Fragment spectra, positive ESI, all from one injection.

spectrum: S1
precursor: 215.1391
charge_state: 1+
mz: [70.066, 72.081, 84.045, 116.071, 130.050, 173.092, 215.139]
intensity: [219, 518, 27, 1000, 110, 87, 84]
assignment: ["C4H8N+", "C4H10N+", null, "C5H10NO2+", "C5H8NO3+", "C7H13N2O3+", "precursor"]
-> Likely formula C10H18N2O3 ([M+H]+, ion C10H19N2O3+). Retention time: 3.1 min.

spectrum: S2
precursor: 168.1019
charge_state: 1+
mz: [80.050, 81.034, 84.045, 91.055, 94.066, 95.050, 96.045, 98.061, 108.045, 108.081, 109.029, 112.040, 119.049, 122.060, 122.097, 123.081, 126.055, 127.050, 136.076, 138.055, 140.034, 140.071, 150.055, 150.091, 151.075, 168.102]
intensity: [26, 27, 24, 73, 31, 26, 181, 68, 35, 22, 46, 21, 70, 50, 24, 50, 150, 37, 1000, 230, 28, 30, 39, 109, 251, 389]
assignment: [null, null, null, "C7H7+", null, null, "C5H6NO+", "C5H8NO+", null, null, "C6H5O2+", null, "C8H7O+", "C7H8NO+", null, "C8H11O+", "C6H8NO2+", null, "C8H10NO+", "C7H8NO2+", null, null, null, "C9H12NO+", "C9H11O2+", "precursor"]
-> Likely formula C9H13NO2 ([M+H]+, ion C9H14NO2+). Retention time: 3.1 min.
Ranked candidates for C9H13NO2 [M+H]+: 3-methoxytyramine, COc1cc(CCN)ccc1O (0.12); other (0.88)

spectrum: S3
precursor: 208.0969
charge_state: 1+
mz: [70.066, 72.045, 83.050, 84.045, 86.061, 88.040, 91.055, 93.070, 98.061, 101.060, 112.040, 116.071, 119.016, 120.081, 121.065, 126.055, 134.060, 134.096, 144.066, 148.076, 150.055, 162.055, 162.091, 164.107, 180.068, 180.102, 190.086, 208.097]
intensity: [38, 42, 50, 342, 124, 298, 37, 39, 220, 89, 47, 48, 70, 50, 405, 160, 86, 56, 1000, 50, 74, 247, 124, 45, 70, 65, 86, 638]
assignment: [null, "C3H6NO+", "C5H7O+", "C4H6NO+", "C4H8NO+", "C3H6NO2+", null, null, "C5H8NO+", "C5H9O2+", "C5H6NO2+", "C5H10NO2+", null, "C8H10N+", "C8H9O+", "C6H8NO2+", "C8H8NO+", "C9H12N+", "C6H10NO3+", "C9H10NO+", "C8H8NO2+", "C9H8NO2+", "C10H12NO+", "C10H14NO+", null, "C10H14NO2+", "C11H12NO2+", "precursor"]
-> The ion is C11H14NO3+. Retention time: 3.1 min.

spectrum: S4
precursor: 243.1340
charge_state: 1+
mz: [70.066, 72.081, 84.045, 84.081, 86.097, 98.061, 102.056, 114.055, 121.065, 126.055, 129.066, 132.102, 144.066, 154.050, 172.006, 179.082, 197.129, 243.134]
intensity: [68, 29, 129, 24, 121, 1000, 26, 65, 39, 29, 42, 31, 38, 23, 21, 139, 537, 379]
assignment: ["C4H8N+", null, "C4H6NO+", null, "C5H12N+", "C5H8NO+", null, "C5H8NO2+", null, null, "C5H9N2O2+", null, null, null, null, "C9H11N2O2+", "C10H17N2O2+", "precursor"]
-> Likely formula C11H18N2O4 ([M+H]+, ion C11H19N2O4+). Likely class: Carboxylic acids and derivatives. Retention time: 3.1 min.
Ranked candidates for C11H18N2O4 [M+H]+: CC(C)C(NC(=O)CN1CCCC1=O)C(=O)O (0.08); CC(C)C(NC(=O)C1CCCN1C=O)C(=O)O (in silico) (0.05); other (0.87)

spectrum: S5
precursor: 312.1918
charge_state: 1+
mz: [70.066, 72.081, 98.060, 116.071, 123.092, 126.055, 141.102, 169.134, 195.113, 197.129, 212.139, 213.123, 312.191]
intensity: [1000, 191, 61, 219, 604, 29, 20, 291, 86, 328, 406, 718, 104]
assignment: ["C4H8N+", "C4H10N+", "C5H8NO+", "C5H10NO2+", "C7H11N2+", null, null, "C9H17N2O+", "C10H15N2O2+", "C10H17N2O2+", "C10H18N3O2+", "C10H17N2O3+", "precursor"]
-> Val-pro-pro, CC(C)C(N)C(=O)N1CCCC1C(=O)N1CCCC1C(=O)O or a close isomer (C15H25N3O4, [M+H]+). Likely class: Polypeptides. Retention time: 3.2 min.
Ranked candidates for C15H25N3O4 [M+H]+: Val-pro-pro, CC(C)C(N)C(=O)N1CCCC1C(=O)N1CCCC1C(=O)O (0.95); other (0.05)

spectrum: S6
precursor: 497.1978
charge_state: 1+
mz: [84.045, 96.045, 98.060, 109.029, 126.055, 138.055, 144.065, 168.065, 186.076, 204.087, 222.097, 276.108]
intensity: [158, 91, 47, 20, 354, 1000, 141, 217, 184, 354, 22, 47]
assignment: ["C4H6NO+", null, "C5H8NO+", null, "C6H8NO2+", "C7H8NO2+", "C6H10NO3+", "C8H10NO3+", "C8H12NO4+", "C8H14NO5+ HexNAc oxonium", null, "C11H18NO7+"]
-> [M+H]+ of (NAG)(NAM)-None (C19H32N2O13); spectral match. CC(=O)NC1C(OC2C(CO)OC(O)C(NC(C)=O)C2OC(C)C(=O)O)OC(CO)C(O)C1O. Retention time: 3.3 min.

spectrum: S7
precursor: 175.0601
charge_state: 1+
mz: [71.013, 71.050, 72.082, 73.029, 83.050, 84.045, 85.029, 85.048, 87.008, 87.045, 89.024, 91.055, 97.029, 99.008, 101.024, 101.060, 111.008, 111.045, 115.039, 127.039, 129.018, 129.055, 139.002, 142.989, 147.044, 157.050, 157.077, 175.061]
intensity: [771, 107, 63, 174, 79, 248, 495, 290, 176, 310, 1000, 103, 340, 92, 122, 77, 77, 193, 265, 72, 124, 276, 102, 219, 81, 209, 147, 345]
assignment: ["C3H3O2+", "C4H7O+", null, "C3H5O2+", "C5H7O+", null, "C4H5O2+", null, "C3H3O3+", "C4H7O2+", "C3H5O3+", null, "C5H5O2+", "C4H3O3+", "C4H5O3+", "C5H9O2+", "C5H3O3+", "C6H7O2+", "C5H7O3+", "C6H7O3+", "C5H5O4+", "C6H9O3+", null, null, null, "C7H9O4+", null, "precursor"]
-> The ion is C7H11O5+. Retention time: 3.3 min.

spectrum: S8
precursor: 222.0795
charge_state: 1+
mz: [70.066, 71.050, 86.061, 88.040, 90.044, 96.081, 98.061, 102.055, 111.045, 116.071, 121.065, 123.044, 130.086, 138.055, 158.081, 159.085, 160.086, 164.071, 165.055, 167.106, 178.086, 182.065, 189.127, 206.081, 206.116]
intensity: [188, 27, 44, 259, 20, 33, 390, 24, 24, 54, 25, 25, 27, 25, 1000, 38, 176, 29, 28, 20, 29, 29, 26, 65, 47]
assignment: ["C4H8N+", null, "C4H8NO+", "C3H6NO2+", null, null, "C5H8NO+", null, null, "C5H10NO2+", null, null, null, null, "C7H12NO3+", null, null, null, null, null, null, null, null, null, null]
-> Likely formula C8H15NO4S ([M+H]+, ion C8H16NO4S+). Retention time: 3.4 min.

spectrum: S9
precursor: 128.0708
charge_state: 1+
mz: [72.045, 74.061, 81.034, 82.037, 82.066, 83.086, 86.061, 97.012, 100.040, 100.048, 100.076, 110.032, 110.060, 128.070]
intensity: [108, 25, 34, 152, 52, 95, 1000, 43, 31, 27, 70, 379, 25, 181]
assignment: ["C3H6NO+", null, null, null, "C5H8N+", null, "C4H8NO+", null, null, null, "C5H10NO+", null, null, "precursor"]
-> The ion is C6H10NO2+. Retention time: 3.4 min.

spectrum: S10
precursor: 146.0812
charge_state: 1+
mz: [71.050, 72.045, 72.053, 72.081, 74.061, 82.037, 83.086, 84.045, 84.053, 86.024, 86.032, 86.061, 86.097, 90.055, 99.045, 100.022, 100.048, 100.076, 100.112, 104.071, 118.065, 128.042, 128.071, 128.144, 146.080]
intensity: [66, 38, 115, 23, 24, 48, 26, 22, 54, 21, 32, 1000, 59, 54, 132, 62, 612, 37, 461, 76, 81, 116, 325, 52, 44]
assignment: ["C4H7O+", null, null, null, null, null, null, null, null, null, null, "C4H8NO+", null, "C3H8NO2+", "C5H7O2+", null, null, null, null, "C4H10NO2+", null, null, "C6H10NO2+", null, "precursor"]
-> Likely formula C6H11NO3 ([M+H]+, ion C6H12NO3+). Retention time: 3.4 min.
Ranked candidates for C6H11NO3 [M+H]+: 4-acetamidobutanoate, CC(=O)NCCCC(=O)O (0.10); other (0.90)

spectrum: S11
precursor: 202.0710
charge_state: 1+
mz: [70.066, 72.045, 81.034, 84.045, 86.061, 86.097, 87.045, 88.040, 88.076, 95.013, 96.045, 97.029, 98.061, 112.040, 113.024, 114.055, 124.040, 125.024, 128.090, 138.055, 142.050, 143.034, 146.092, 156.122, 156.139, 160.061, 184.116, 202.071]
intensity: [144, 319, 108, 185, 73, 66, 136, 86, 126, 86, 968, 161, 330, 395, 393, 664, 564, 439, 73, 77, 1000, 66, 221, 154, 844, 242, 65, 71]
assignment: ["C4H8N+", "C3H6NO+", "C5H5O+", "C4H6NO+", "C4H8NO+", "C5H12N+", "C4H7O2+", "C3H6NO2+", "C4H10NO+", "C5H3O2+", "C5H6NO+", "C5H5O2+", "C5H8NO+", "C5H6NO2+", "C5H5O3+", "C5H8NO2+", "C6H6NO2+", "C6H5O3+", null, "C7H8NO2+", "C6H8NO3+", "C6H7O4+", null, null, null, "C6H10NO4+", null, "precursor"]
-> The ion is C8H12NO5+. Retention time: 3.4 min.
Ranked candidates: CC(=O)NC1C(=O)OC(CO)C(O)C1O as [M+H-H2O]+ (0.29); CC(=O)NC1=CC(O)C(CO)OC1=O as [M+H]+ (0.12); CC(=O)NC1C2OCC(O2)C2OC12O as [M+H]+ (0.05); other (0.54)

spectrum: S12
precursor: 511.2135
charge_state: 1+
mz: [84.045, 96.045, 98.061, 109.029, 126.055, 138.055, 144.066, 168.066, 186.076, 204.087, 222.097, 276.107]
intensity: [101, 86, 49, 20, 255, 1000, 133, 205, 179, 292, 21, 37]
assignment: ["C4H6NO+", "C5H6NO+", "C5H8NO+", null, "C6H8NO2+", "C7H8NO2+", "C6H10NO3+", "C8H10NO3+", "C8H12NO4+", "C8H14NO5+", null, null]
-> The ion is C20H35N2O13+. Likely class: Organooxygen compounds. Retention time: 3.5 min.

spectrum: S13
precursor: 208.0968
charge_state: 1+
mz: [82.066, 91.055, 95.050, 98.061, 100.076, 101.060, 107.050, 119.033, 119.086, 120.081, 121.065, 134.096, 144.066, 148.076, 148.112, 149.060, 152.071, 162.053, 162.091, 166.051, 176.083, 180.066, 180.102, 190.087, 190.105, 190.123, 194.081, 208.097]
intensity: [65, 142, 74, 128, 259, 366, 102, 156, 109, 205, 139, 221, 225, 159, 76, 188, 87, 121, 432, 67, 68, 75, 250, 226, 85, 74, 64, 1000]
assignment: ["C5H8N+", "C7H7+", "C6H7O+", "C5H8NO+", "C5H10NO+", "C5H9O2+", "C7H7O+", null, "C9H11+", "C8H10N+", "C8H9O+", "C9H12N+", "C6H10NO3+", "C9H10NO+", null, "C9H9O2+", "C8H10NO2+", null, "C10H12NO+", "C8H8NO3+", null, "C9H10NO3+", "C10H14NO2+", "C11H12NO2+", null, null, "C10H12NO3+", "precursor"]
-> The ion is C11H14NO3+. Retention time: 3.5 min.

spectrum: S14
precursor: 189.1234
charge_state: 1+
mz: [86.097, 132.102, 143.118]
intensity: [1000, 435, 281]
assignment: ["C5H12N+", "C6H14NO2+", "C7H15N2O+"]
-> Likely formula C8H16N2O3 ([M+H]+, ion C8H17N2O3+). Likely class: Carboxylic acids and derivatives. Retention time: 3.5 min.
Ranked candidates for C8H16N2O3 [M+H]+: Gly-Ile, CCC(C)C(NC(=O)CN)C(=O)O (0.16); Gly-Leu, CC(C)CC(NC(=O)CN)C(=O)O (0.12); other (0.72)

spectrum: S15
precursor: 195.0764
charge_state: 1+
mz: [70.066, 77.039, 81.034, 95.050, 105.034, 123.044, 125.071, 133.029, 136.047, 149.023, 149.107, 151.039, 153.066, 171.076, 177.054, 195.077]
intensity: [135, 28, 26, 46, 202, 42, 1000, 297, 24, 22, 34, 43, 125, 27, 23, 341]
assignment: ["C4H8N+", null, null, "C6H7O+", "C7H5O+", "C7H7O2+", "C6H9N2O+", "C8H5O2+", null, null, null, "C8H7O3+", "C7H9N2O2+", null, null, "precursor"]
-> The ion is C9H11N2O3+. Retention time: 3.6 min.
Ranked candidates for C9H12N2O4 [M+H-H2O]+: O=C(O)CC1NC(=O)C2CCCN2C1=O (0.34); other (0.66)

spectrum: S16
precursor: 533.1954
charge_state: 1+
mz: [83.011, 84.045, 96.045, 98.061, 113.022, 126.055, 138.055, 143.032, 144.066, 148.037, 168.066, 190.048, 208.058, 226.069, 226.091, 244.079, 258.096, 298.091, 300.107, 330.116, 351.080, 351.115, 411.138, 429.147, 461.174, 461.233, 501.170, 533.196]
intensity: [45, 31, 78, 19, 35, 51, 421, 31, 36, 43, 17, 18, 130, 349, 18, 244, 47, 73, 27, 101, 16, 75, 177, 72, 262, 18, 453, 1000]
assignment: ["C2H4NaO2+", "C4H6NO+", "C5H6NO+", "C5H8NO+", "C3H6NaO3+", "C6H8NO2+", "C7H8NO2+", "C4H8NaO4+", "C6H10NO3+", "C6H7NNaO2+", null, null, "C8H11NNaO4+", "C8H13NNaO5+", null, "C8H15NNaO6+", "C9H17NNaO6+", "C11H17NNaO7+", "C13H18NO7+", "C12H21NNaO8+", null, null, "C16H24N2NaO9+", null, "C17H30N2NaO11+", null, "C19H30N2NaO12+", "precursor"]
-> Likely formula C20H34N2O13 ([M+Na]+, ion C20H34N2NaO13+). Retention time: 3.6 min.
Ranked candidates for C20H34N2O13 [M+Na]+: COC1OC(CO)C(OC2OC(CO)C(O)C(O)C2NC(C)=O)C(OC(C)C(=O)O)C1NC(C)=O (in silico) (0.18); other (0.82)

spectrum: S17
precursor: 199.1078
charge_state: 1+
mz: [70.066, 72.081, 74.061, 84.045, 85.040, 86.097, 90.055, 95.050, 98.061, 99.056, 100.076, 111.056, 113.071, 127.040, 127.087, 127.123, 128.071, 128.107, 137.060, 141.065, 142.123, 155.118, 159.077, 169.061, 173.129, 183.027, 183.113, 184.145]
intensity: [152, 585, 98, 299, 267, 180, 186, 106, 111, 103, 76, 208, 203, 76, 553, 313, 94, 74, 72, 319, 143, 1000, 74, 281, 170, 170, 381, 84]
assignment: ["C4H8N+", "C4H10N+", "C3H8NO+", "C4H6NO+", "C3H5N2O+", "C5H12N+", "C3H8NO2+", "C6H7O+", "C5H8NO+", "C4H7N2O+", "C5H10NO+", "C5H7N2O+", "C5H9N2O+", "C6H7O3+", "C6H11N2O+", "C7H15N2+", "C6H10NO2+", "C7H14NO+", "C8H9O2+", "C6H9N2O2+", null, "C8H15N2O+", "C6H11N2O3+", "C7H9N2O3+", null, null, null, null]
-> The ion is C9H15N2O3+. Retention time: 3.7 min.

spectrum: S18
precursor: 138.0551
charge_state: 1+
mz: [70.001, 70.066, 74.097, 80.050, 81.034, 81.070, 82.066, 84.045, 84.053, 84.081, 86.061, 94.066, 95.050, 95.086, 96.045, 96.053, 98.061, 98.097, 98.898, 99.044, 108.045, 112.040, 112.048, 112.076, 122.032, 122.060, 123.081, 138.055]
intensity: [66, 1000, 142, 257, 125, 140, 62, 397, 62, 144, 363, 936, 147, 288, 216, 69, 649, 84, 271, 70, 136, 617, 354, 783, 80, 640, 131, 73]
assignment: [null, null, null, "C5H6N+", "C5H5O+", null, "C5H8N+", "C4H6NO+", null, null, null, "C6H8N+", "C6H7O+", null, "C5H6NO+", null, null, null, null, "C5H7O2+", "C6H6NO+", "C5H6NO2+", null, null, null, null, null, "precursor"]
-> The ion is C7H8NO2+. May be an in-source fragment. Retention time: 3.8 min.

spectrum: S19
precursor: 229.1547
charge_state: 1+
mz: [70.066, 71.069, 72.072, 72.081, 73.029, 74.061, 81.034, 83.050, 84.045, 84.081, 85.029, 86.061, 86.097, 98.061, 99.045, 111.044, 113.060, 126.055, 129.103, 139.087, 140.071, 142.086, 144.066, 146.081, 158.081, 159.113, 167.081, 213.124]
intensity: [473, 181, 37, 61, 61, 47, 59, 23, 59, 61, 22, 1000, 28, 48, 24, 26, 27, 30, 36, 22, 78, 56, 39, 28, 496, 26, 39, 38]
assignment: ["C4H8N+", null, null, "C4H10N+", "C3H5O2+", "C3H8NO+", "C5H5O+", null, "C4H6NO+", "C5H10N+", null, "C4H8NO+", null, "C5H8NO+", null, null, null, null, null, null, "C7H10NO2+", "C7H12NO2+", null, null, "C7H12NO3+", null, null, null]
-> The ion is C11H21N2O3+. May be an in-source fragment. Retention time: 3.8 min.

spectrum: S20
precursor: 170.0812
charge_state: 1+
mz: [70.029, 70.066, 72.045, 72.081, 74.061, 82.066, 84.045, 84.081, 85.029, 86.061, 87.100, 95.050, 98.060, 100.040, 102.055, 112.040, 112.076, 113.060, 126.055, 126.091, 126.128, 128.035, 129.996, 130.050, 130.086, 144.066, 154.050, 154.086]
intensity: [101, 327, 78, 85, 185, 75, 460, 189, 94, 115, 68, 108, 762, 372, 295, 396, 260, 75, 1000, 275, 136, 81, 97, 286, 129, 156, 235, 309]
assignment: ["C3H4NO+", "C4H8N+", "C3H6NO+", "C4H10N+", "C3H8NO+", "C5H8N+", "C4H6NO+", "C5H10N+", "C4H5O2+", "C4H8NO+", null, "C6H7O+", "C5H8NO+", "C4H6NO2+", "C4H8NO2+", "C5H6NO2+", "C6H10NO+", "C6H9O2+", "C6H8NO2+", "C7H12NO+", null, "C5H6NO3+", null, "C5H8NO3+", null, "C6H10NO3+", "C7H8NO3+", null]
-> The ion is C8H12NO3+. Retention time: 3.8 min.

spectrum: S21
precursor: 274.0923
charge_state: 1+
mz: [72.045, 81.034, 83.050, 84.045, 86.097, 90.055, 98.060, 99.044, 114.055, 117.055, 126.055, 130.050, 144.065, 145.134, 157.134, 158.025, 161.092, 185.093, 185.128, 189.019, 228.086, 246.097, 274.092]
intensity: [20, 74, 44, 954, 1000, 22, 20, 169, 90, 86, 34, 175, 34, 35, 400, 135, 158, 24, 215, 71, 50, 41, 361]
assignment: [null, "C5H5O+", "C5H7O+", "C4H6NO+", "C5H12N+", null, null, "C5H7O2+", "C5H8NO2+", "C5H9O3+", null, "C5H8NO3+", null, null, null, null, null, null, null, null, "C10H14NO5+", null, "precursor"]
-> The ion is C11H16NO7+. Retention time: 3.9 min.

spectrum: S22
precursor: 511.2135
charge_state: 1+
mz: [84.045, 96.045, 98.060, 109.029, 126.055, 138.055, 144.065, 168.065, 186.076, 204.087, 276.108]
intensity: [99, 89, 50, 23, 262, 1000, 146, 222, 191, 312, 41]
assignment: ["C4H6NO+", "C5H6NO+", "C5H8NO+", null, "C6H8NO2+", "C7H8NO2+", "C6H10NO3+", "C8H10NO3+", "C8H12NO4+", "C8H14NO5+", "C11H18NO7+"]
-> The ion is C20H35N2O13+. Retention time: 3.9 min.

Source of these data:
Source given for the study: Streptomyces
Instrument: Q Exactive
Study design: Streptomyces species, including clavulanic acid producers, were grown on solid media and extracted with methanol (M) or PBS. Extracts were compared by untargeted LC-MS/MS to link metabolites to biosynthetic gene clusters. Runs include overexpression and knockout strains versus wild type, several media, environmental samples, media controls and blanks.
Sample metadata: genotype: wild type; extract: methanol
Title: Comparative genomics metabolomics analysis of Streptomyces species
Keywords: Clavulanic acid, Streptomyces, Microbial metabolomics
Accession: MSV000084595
